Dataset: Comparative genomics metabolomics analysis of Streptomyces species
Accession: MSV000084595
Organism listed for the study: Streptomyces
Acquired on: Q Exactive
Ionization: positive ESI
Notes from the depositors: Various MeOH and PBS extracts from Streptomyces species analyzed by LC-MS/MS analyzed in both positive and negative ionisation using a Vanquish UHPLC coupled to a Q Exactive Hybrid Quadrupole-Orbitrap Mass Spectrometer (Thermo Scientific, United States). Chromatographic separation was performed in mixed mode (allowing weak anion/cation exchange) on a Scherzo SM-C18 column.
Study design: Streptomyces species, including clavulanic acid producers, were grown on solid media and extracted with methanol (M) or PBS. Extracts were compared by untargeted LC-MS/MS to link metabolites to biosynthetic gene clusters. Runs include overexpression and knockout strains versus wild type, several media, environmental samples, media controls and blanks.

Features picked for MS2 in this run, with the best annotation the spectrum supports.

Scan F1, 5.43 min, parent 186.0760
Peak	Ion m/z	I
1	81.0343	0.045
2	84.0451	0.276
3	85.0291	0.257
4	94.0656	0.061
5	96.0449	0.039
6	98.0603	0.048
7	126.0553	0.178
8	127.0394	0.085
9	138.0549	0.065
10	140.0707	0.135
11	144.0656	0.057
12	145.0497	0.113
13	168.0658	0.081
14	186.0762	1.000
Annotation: Ion C8H12NO4+; neutral C8H11NO4, RDBE 4; structure open.
Annotated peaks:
  186.0762 C8H12NO4+ precursor
  168.0658 C8H10NO3+ loss of H2O
  145.0497 C6H9O4+ loss of C2H3N
  144.0656 C6H10NO3+ loss of C2H2O
  140.0707 C7H10NO2+ loss of CH2O2
  138.0549 C7H8NO2+ loss of CH4O2
  127.0394 C6H7O3+ loss of C2H5NO
  126.0553 C6H8NO2+ loss of C2H4O2
  98.0603 C5H8NO+ loss of C3H4O3
  96.0449 C5H6NO+ loss of C3H6O3
  94.0656 C6H8N+ loss of C2H4O4
  85.0291 C4H5O2+
  84.0451 C4H6NO+
  81.0343 C5H5O+

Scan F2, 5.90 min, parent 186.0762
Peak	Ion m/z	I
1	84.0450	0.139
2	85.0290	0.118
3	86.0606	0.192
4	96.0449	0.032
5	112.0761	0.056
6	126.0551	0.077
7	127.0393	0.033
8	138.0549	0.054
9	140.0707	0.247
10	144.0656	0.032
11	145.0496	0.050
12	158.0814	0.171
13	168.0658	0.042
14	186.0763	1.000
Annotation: Formula C8H11NO4 ([M+H]+), rings plus double bonds: 4. No structure assigned.
Annotated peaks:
  186.0763 C8H12NO4+ precursor
  168.0658 C8H10NO3+ loss of H2O
  158.0814 C7H12NO3+ loss of CO
  145.0496 C6H9O4+ loss of C2H3N
  144.0656 C6H10NO3+ loss of C2H2O
  140.0707 C7H10NO2+ loss of CH2O2
  138.0549 C7H8NO2+ loss of CH4O2
  127.0393 C6H7O3+ loss of C2H5NO
  126.0551 C6H8NO2+ loss of C2H4O2
  112.0761 C6H10NO+ loss of C2H2O3
  96.0449 C5H6NO+ loss of C3H6O3
  86.0606 C4H8NO+
  85.0290 C4H5O2+
  84.0450 C4H6NO+

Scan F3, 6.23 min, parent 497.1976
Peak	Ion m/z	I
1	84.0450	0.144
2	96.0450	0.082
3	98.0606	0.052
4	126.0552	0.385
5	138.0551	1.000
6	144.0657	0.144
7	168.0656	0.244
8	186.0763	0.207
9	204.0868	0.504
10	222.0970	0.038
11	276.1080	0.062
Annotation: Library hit: (NAG)(NAM)-None; C19H32N2O13; [M+H]+; CC(=O)NC1C(OC2C(CO)OC(O)C(NC(C)=O)C2OC(C)C(=O)O)OC(CO)C(O)C1O.
Annotated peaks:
  276.1080 C11H18NO7+
  204.0868 C8H14NO5+ HexNAc oxonium
  186.0763 C8H12NO4+
  168.0656 C8H10NO3+
  144.0657 C6H10NO3+
  138.0551 C7H8NO2+
  126.0552 C6H8NO2+
  98.0606 C5H8NO+
  84.0450 C4H6NO+

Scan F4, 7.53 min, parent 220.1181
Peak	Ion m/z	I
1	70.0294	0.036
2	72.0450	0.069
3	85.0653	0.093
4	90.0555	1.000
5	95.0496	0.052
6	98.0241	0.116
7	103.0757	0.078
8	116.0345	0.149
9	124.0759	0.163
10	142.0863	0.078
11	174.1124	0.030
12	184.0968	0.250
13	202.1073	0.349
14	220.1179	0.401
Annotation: Level 2: pantothenic acid | C9H17NO5 | [M+H]+ | CC(C)(CO)C(O)C(=O)NCCC(=O)O Regioisomers cannot be ruled out by MS2.
Annotated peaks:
  220.1179 C9H18NO5+ precursor
  202.1073 C9H16NO4+ loss of H2O
  184.0968 C9H14NO3+ loss of 2 H2O
  174.1124 C8H16NO3+ loss of CH2O2
  142.0863 C7H12NO2+ loss of C2H6O3
  124.0759 C7H10NO+ loss of C2H8O4
  116.0345 C4H6NO3+
  103.0757 C5H11O2+
  98.0241 C4H4NO2+
  95.0496 C6H7O+
  90.0555 C3H8NO2+
  85.0653 C5H9O+
  72.0450 C3H6NO+
  70.0294 C3H4NO+
